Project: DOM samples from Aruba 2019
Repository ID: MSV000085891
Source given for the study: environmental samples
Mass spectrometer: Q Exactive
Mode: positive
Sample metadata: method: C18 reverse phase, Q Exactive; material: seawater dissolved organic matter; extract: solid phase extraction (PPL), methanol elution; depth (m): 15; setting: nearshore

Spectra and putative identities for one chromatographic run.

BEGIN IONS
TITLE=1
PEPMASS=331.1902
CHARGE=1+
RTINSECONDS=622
76.040 8
81.070 9 C6H9+
83.086 25 C6H11+
91.055 5 C7H7+
93.071 7 C7H9+
95.086 7 C7H11+
97.102 8 C7H13+
105.070 5 C8H9+
107.086 8 C8H11+
109.065 4 C7H9O+
109.102 7 C8H13+
119.086 7 C9H11+
121.101 10 C9H13+
135.117 4 C10H15+ (loss of C10H12O4)
145.101 6 C11H13+ (loss of C9H14O4)
149.060 32 C9H9O2+ (loss of C11H18O2)
149.096 5 C10H13O+ (loss of C10H14O3)
159.117 5 C12H15+ (loss of C8H12O4)
165.048 5
171.116 5 C13H15+ (loss of C7H12O4)
177.091 8 C11H13O2+ (loss of C9H14O2)
189.128 4 C13H17O+ (loss of C7H10O3)
191.107 12 C12H15O2+ (loss of C8H12O2)
270.222 5
271.169 100 C18H23O2+ (loss of C2H4O2)
313.217 6
313.330 4
331.189 11 C20H27O4+ (precursor)
END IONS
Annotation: Composition C20H27O4+; not identified further. Estimated probability 1.00.

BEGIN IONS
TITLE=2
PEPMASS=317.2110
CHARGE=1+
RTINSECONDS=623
81.070 19 C6H9+
93.070 21 C7H9+
95.086 25 C7H11+
105.070 17 C8H9+
107.086 29 C8H11+
109.065 15 C7H9O+
109.101 30 C8H13+
119.086 20 C9H11+ (loss of C11H18O3)
121.101 21 C9H13+ (loss of C11H16O3)
133.101 18 C10H13+ (loss of C10H16O3)
137.096 33 C9H13O+ (loss of C11H16O2)
145.101 19 C11H13+ (loss of C9H16O3)
147.117 14 C11H15+ (loss of C9H14O3)
149.096 26 C10H13O+ (loss of C10H16O2)
151.075 43 C9H11O2+ (loss of C11H18O)
159.117 20 C12H15+ (loss of C8H14O3)
161.096 16 C11H13O+ (loss of C9H16O2)
171.117 14 C13H15+ (loss of C7H14O3)
173.133 14 C13H17+ (loss of C7H12O3)
179.107 25 C11H15O2+ (loss of C9H14O)
191.107 25 C12H15O2+ (loss of C8H14O)
197.132 20 C15H17+ (loss of C5H12O3)
209.117 26 C12H17O3+ (loss of C8H12)
239.179 26 C18H23+ (loss of C2H6O3)
257.190 28 C18H25O+ (loss of C2H4O2)
271.205 24 C19H27O+ (loss of CH2O2)
299.201 42 C20H27O2+ (loss of H2O)
317.212 100 C20H29O3+ (precursor)
END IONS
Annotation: Composition C20H29O3+; not identified further. Estimated probability 1.00.

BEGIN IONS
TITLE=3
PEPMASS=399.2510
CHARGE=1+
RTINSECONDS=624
83.086 23 C6H11+
98.985 20 H4O4P+
101.096 25 C6H13O+ from *CCOCCCC
125.000 7 C2H6O4P+
143.010 18 C2H8O5P+
199.073 100 C6H16O5P+
243.099 3 C8H20O6P+ (loss of C10H20O)
299.162 36 C12H28O6P+ from *OP(=O)(OCCOCCCC)OCCOCCCC
399.251 5 C18H40O7P+ (precursor)
END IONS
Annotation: Putatively Tri(butoxyethyl)phosphate (C18H39O7P, [M+H]+): CCCCOCCOP(=O)(OCCOCCCC)OCCOCCCC

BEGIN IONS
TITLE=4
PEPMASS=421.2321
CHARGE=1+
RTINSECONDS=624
141.089 2 C6H14NaO2+
146.982 38 C2H5NaO4P+
203.044 6 C6H13NaO4P+
221.055 12 C6H15NaO5P+
321.144 33 C12H27NaO6P+ (loss of C6H12O)
421.233 100 C18H39NaO7P+ (precursor)
END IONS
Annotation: C18H39NaO7P+; most likely C18H39O7P as [M+Na]+. No structure assigned. Estimated probability 1.00.
Candidates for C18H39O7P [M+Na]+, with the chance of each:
- Tri(butoxyethyl)phosphate, CCCCOCCOP(=O)(OCCOCCCC)OCCOCCCC, p=17%
- other, p=83%

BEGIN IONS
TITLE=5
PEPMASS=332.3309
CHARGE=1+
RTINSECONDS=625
91.055 43 C7H7+
101.060 1
129.055 1
203.047 4
240.268 28 C16H34N+ (loss of C7H8)
259.109 7
315.172 2
332.331 100 C23H42N+ (precursor)
END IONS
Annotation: [M]+ of C23H42N: Benzyl-dimethyl-tetradecylammonium, CCCCCCCCCCCCCC[N+](C)(C)Cc1ccccc1, or an isomer much like it. Estimated probability 0.94.
Candidates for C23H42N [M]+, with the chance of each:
- Benzyl-dimethyl-tetradecylammonium, CCCCCCCCCCCCCC[N+](C)(C)Cc1ccccc1, p=94%
- other, p=6%

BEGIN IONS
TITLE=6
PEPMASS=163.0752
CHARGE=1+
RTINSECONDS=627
79.055 3
91.055 2
93.070 3
95.050 5 C6H7O+ (loss of C4H4O)
105.034 100 C7H5O+ (loss of C3H6O)
105.070 2
107.086 6 C8H11+ (loss of C2O2)
121.101 4
135.117 3
145.102 2
163.076 30 C10H11O2+ (precursor)
END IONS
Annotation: Composition C10H11O2+; not identified further. Estimated probability 1.00.

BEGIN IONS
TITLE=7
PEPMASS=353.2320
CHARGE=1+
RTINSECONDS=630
111.044 3
153.055 6 C8H9O3+
181.049 5 C9H9O4+ (loss of C11H24O)
181.122 2
191.107 5 C12H15O2+ (loss of C8H18O3)
209.117 84 C12H17O3+ (loss of C8H16O2)
237.112 100 C13H17O4+ (loss of C7H16O)
255.123 11 C13H19O5+ (loss of C7H14)
293.175 13 C17H25O4+ (loss of C3H8O)
297.169 8 C16H25O5+ (loss of C4H8)
311.185 3
353.233 3 C20H33O5+ (precursor)
END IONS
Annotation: Ion formula probably C20H33O5+. Estimated probability 0.83.

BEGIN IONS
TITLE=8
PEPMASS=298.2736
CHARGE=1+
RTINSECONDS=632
81.070 85 C6H9+
83.086 52 C6H11+
93.071 21 C7H9+
95.086 100 C7H11+
97.065 13 C6H9O+
97.102 43 C7H13+
105.070 13 C8H9+ (loss of C10H27NO2)
107.086 24 C8H11+ (loss of C10H25NO2)
109.102 66 C8H13+ (loss of C10H23NO2)
111.117 19 C8H15+ (loss of C10H21NO2)
119.086 25 C9H11+ (loss of C9H25NO2)
121.101 27 C9H13+ (loss of C9H23NO2)
123.117 32 C9H15+ (loss of C9H21NO2)
133.101 28 C10H13+ (loss of C8H23NO2)
135.117 23 C10H15+ (loss of C8H21NO2)
137.133 17 C10H17+ (loss of C8H19NO2)
147.116 24 C11H15+ (loss of C7H21NO2)
149.132 15 C11H17+ (loss of C7H19NO2)
161.133 24 C12H17+ (loss of C6H19NO2)
163.149 15 C12H19+ (loss of C6H17NO2)
165.164 13 C12H21+ (loss of C6H15NO2)
175.148 19
245.226 56 C18H29+ (loss of 2 H2O + NH3)
263.237 53 C18H31O+ (loss of H2O + NH3)
280.235 22
280.264 36 C18H34NO+ (loss of H2O)
282.051 17
284.030 32
END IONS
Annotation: Composition C18H36NO2+; not identified further. Estimated probability 1.00.

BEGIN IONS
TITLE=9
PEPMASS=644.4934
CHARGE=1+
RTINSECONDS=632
85.102 3 C6H13+
87.045 9 C4H7O2+
89.060 100 C4H9O2+
103.039 9
117.091 2 C6H13O2+
131.070 4 C6H11O3+
133.086 74 C6H13O3+
177.112 19 C8H17O4+
221.138 4 C10H21O5+
283.175 2 C12H27O7+
415.254 2 C18H39O10+
459.280 20 C20H43O11+ (loss of C12H27N)
644.495 2 C32H70NO11+ (precursor)
END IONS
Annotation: Level 3: related to the [M+NH4]+ ion of Polidocanol, CCCCCCCCCCCCOCCOCCOCCOCCOCCOCCOCCOCCOCCO, with +C2H4O (+44.0262 Da). Formula C32H66O11, [M+NH4]+. The link is tentative.

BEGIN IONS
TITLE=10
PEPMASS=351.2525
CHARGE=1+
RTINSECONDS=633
81.070 10 C6H9+
91.055 6 C7H7+
93.070 16 C7H9+
95.086 9 C7H11+
105.070 6 C8H9+
107.086 12 C8H11+
109.065 4 C7H9O+
109.101 8 C8H13+
119.086 8 C9H11+
121.101 29 C9H13+
123.081 4 C8H11O+
123.117 7 C9H15+
133.101 6 C10H13+
135.081 4 C9H11O+
135.117 7 C10H15+
147.117 9 C11H15+
149.096 41 C10H13O+
151.112 10 C10H15O+
153.127 15 C10H17O+ (loss of C11H18O3)
163.112 17 C11H15O+ (loss of C10H20O3)
165.091 12 C10H13O2+ (loss of C11H22O2)
165.127 4 C11H17O+ (loss of C10H18O3)
177.127 5 C12H17O+ (loss of C9H18O3)
181.122 22 C11H17O2+ (loss of C10H18O2)
263.164 8 C16H23O3+ (loss of C5H12O)
291.159 12
319.227 100 C20H31O3+ (loss of CH4O)
351.251 13 C21H35O4+ (precursor)
END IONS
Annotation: C21H35O4+; most likely C21H34O4 as [M+H]+. No structure assigned. Estimated probability 0.75.

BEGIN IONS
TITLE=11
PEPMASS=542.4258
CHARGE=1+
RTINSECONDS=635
85.102 19 C6H13+
87.045 5 C4H7O2+
89.060 100 C4H9O2+
97.102 3 C7H13+
99.117 3 C7H15+
117.091 6 C6H13O2+
133.086 56 C6H13O3+
155.179 2 C11H23+
177.112 17 C8H17O4+
221.138 3 C10H21O5+
243.232 6 C15H31O2+
283.175 2 C12H27O7+
287.258 4
371.228 6 C16H35O9+ (loss of C11H25N)
418.995 5
489.055 2
525.400 8 C27H57O9+ (loss of NH3)
END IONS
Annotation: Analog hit: Polidocanol | CCCCCCCCCCCCOCCOCCOCCOCCOCCOCCOCCOCCOCCO | [M+NH4]+ | delta -58.0419 | -C3H6O. That gives C27H56O9 ([M+NH4]+). Treat the relationship as a lead only.

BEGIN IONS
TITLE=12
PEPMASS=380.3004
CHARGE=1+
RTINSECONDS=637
85.102 3
89.060 78 C4H9O2+
107.071 6 C4H11O3+
133.086 45 C6H13O3+
151.096 8 C6H15O4+
177.112 8 C8H17O4+
189.127 2
195.123 100 C8H19O5+ (loss of C11H23NO)
225.104 3
END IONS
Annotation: C19H42NO6+; most likely C19H38O6 as [M+NH4]+. No structure assigned. Estimated probability 0.89.

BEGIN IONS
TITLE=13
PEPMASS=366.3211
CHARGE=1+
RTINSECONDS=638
85.102 16 C6H13+
89.060 100
97.102 3
107.071 6 C4H11O3+
133.086 45
151.096 7 C6H15O4+
177.112 10
195.123 45 C8H19O5+ (loss of C11H25N)
243.232 4
349.295 36 C19H41O5+ (loss of NH3)
END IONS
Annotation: C19H44NO5+; most likely C19H40O5 as [M+NH4]+. No structure assigned. Estimated probability 0.99.
Candidates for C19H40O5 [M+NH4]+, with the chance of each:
- 2-[2-[2-(2-undecoxyethoxy)ethoxy]ethoxy]ethanol, CCCCCCCCCCCOCCOCCOCCOCCO, p=49%
- other, p=51%

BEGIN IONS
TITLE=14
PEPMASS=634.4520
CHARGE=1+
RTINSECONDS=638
85.102 18 C6H13+ from *CCCCCC
87.045 18 C4H7O2+
89.060 100 C4H9O2+ from *CCOCCO
93.070 3 C7H9+
121.065 22 C8H9O+
131.070 6 C6H11O3+
133.086 69 C6H13O3+ from *CCOCCOCCO
135.080 5 C9H11O+
147.080 11 C10H11O+
149.096 8 C10H13O+
163.112 4 C11H15O+
165.091 13 C10H13O2+
167.106 2
175.097 3 C8H15O4+
177.112 16 C8H17O4+ from *CCOCCOCCOCCO
191.106 4 C12H15O2+
193.122 3 C12H17O2+
209.117 5 C12H17O3+
211.133 3 C12H19O3+
221.138 3 C10H21O5+ from *CCOCCOCCOCCOCCO
235.133 2
247.206 27 C17H27O+ from *CCOc1ccc(CCCCCCCCC)cc1
273.221 3 C19H29O+
291.232 38 C19H31O2+ from *CCOCCOc1ccc(CCCCCCCCC)cc1
335.258 7
491.285 4 C24H43O10+ from *c1ccc(OCCOCCOCCOCCOCCOCCOCCOCCOCCO)cc1
617.426 8 C33H61O10+ (loss of NH3)
634.458 4 C33H64NO10+ (precursor)
END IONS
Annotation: Level 2: Nonoxynol-9 | C33H60O10 | [M+NH4]+ | CCCCCCCCCc1ccc(OCCOCCOCCOCCOCCOCCOCCOCCOCCO)cc1

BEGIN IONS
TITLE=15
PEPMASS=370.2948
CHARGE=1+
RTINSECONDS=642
85.102 25 C6H13+
89.060 31
91.055 2
93.070 12 C7H9+
95.050 5 C6H7O+
121.065 84 C8H9O+
133.086 21
139.075 9 C8H11O2+
147.080 5 C10H11O+
165.091 60 C10H13O2+
183.102 2
209.117 5
227.128 100 C12H19O4+ (loss of C9H21N)
END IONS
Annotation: C21H40NO4+; most likely C21H36O4 as [M+NH4]+. No structure assigned. Estimated probability 0.99.
Candidates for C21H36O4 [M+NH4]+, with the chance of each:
- CCCCCCC(C)(C)c1ccc(OCCOCCOCCO)cc1, p=29%
- other, p=71%

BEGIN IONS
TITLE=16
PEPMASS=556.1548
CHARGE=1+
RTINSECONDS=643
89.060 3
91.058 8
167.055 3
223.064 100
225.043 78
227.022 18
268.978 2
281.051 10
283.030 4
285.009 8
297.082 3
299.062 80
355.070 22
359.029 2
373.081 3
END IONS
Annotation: Not annotated.

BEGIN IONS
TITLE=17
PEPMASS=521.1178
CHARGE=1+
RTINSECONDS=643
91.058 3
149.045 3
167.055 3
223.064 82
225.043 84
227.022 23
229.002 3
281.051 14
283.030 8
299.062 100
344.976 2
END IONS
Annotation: No confident match or formula.

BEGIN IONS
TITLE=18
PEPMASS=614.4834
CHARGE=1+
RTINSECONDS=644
85.101 6 C6H13+
87.044 6 C4H7O2+
89.060 26 C4H9O2+
97.065 5 C6H9O+
97.102 6 C7H13+
99.081 3
101.096 7 C6H13O+
103.039 5 C4H7O3+
105.070 3
115.076 9 C6H11O2+
115.112 43 C7H15O+
117.091 45 C6H13O2+
123.081 2
133.086 19 C6H13O3+
167.055 3
173.154 100 C10H21O2+
175.133 7 C9H19O3+
177.112 3
231.195 10 C13H27O3+
233.175 6 C12H25O4+
297.047 3
315.287 2
339.091 3
378.984 2
415.255 2
447.346 5
561.143 3
597.454 3
END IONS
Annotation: C31H68NO10+; most likely C31H64O10 as [M+NH4]+. No structure assigned. Estimated probability 0.96.
Candidates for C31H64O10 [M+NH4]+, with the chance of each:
- CCCCOCC(C)OCC(C)OCC(C)OCC(C)OCC(C)OCC(C)OCC(C)OCC(C)OCC(C)O, p=43%
- CCCCOC(C)COC(C)COC(C)COC(C)COC(C)COC(C)COC(C)COC(C)COC(C)CO, p=14%
- other, p=43%

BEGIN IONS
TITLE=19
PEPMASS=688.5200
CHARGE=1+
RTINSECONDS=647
85.102 15 C6H13+
87.045 11 C4H7O2+
89.060 100 C4H9O2+
91.058 9
97.102 4 C7H13+
105.070 3
111.117 2
117.091 10 C6H13O2+
131.070 3
133.086 54 C6H13O3+
167.056 3
177.112 15 C8H17O4+
221.139 3
223.064 5
225.043 6
257.247 5
285.009 5
299.061 14
300.061 5
301.059 6
301.274 4
355.071 12
356.070 4
357.067 7
359.028 3
418.995 3
671.493 3
688.512 2
END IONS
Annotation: C34H74NO12+; most likely C34H70O12 as [M+NH4]+. No structure assigned. Estimated probability 0.94.
Candidates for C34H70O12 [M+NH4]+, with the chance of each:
- CCCCCCCCCCCCOCCOCCOCCOCCOCCOCCOCCOCCOCCOCCOCCO, p=46%
- CCCCCCCCCCOCC(C)OCC(C)OCCOCCOCCOCCOCCOCCOCCOCCOCCO (in silico), p=6%
- other, p=48%

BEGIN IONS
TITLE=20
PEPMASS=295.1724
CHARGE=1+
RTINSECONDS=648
79.055 3
87.027 4
90.977 2
103.055 2
105.070 25 C8H9+ (loss of C9H18O2S)
106.078 2
133.065 37 C9H9O+ (loss of C8H18OS)
134.073 18 C9H10O+•
135.080 100 C9H11O+ (loss of C8H16OS)
143.089 4 C8H15S+ (loss of C9H12O2)
151.075 19 C9H11O2+ (loss of C8H16S)
165.037 45 C9H9OS+ (loss of C8H18O)
167.052 12 C9H11OS+ (loss of C8H16O)
179.052 15 C10H11OS+ (loss of C7H16O)
277.162 19 C17H25OS+ (loss of H2O)
295.173 13 C17H27O2S+ (precursor)
END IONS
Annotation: Ion formula probably C17H27O2S+. Estimated probability 0.79.

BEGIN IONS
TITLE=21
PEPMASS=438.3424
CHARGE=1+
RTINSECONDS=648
81.070 2
83.086 4
85.102 35 C6H13+
87.045 8 C4H7O2+
89.060 100 C4H9O2+
95.086 3
97.102 4 C7H13+
99.117 2
103.039 41 C4H7O3+
103.076 29 C5H11O2+
107.071 4
111.117 4 C8H15+
119.086 2
121.086 5 C5H13O3+
125.133 2
131.070 5 C6H11O3+
133.086 68 C6H13O3+
147.066 4 C6H11O4+
147.102 3
151.097 4 C6H15O4+
177.112 12 C8H17O4+
195.123 5 C8H19O5+
207.123 7 C9H19O5+
235.118 4
239.149 39 C10H23O6+ (loss of C12H25NO)
253.128 6 C10H21O7+ (loss of C12H27N)
421.354 32
END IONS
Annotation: C22H48NO7+; most likely C22H44O7 as [M+NH4]+. No structure assigned. Estimated probability 0.93.
Candidates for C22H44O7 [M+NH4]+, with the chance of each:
- 3,6,9,12,15-Pentaoxaheptacosanoicacid, CCCCCCCCCCCCOCCOCCOCCOCCOCC(=O)O, p=30%
- CCCCCCCCCCCCOC(=O)COCCOCCOCCOCCO (in silico), p=3%
- other, p=67%

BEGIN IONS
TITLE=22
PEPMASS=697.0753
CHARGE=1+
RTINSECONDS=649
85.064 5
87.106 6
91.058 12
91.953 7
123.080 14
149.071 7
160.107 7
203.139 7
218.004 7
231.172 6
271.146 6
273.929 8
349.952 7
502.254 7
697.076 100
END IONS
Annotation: Not annotated.
